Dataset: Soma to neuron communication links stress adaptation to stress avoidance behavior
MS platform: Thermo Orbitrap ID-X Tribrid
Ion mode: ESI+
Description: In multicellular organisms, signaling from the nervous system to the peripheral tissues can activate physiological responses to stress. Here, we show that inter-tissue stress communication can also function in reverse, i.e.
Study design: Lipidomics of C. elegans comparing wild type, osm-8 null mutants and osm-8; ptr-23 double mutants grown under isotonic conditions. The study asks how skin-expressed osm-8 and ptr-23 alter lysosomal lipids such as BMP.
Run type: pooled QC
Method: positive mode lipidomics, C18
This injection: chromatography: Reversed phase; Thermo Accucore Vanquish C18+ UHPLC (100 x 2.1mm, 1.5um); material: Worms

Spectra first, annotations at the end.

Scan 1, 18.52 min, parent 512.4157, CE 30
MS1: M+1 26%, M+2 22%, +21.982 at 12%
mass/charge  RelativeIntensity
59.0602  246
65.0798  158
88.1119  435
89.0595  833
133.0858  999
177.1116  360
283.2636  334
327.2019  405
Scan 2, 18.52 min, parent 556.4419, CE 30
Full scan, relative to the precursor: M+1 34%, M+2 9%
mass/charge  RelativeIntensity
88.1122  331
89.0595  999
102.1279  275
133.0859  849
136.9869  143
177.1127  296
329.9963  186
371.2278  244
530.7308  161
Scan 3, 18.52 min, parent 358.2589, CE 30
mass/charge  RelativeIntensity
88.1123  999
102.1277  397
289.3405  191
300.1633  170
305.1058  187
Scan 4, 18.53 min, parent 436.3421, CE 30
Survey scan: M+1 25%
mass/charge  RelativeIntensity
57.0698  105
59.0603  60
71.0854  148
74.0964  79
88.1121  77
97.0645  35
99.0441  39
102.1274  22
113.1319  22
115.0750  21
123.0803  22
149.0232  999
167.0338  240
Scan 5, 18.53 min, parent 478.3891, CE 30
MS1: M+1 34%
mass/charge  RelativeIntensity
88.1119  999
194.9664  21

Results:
1 (512.4157): Ion formula C26H58NO8+; adduct and structure open.
Fragment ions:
89.0595 = C4H9O2+
133.0858 = C6H13O3+
177.1116 = C8H17O4+
2 (556.4419): Ion formula C28H62NO9+; adduct and structure open. Estimated probability 1.00.
Fragment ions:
89.0595 = C4H9O2+
133.0859 = C6H13O3+
177.1127 = C8H17O4+
371.2278 = C16H35O9+ (loss of C12H27N)
3 (358.2589): Ion formula C19H36NO5+; adduct and structure open.
Fragment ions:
88.1123 = C5H14N+
102.1277 = C6H16N+
4 (436.3421): C26H46NO4+; most likely C26H42O4 as [M+NH4]+. No structure assigned.
Fragment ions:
57.0698 = C4H9+
71.0854 = C5H11+
149.0232 = C8H5O3+
167.0338 = C8H7O4+
5 (478.3891): Ion formula C29H52NO4+; adduct and structure open.
Fragment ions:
88.1119 = C5H14N+
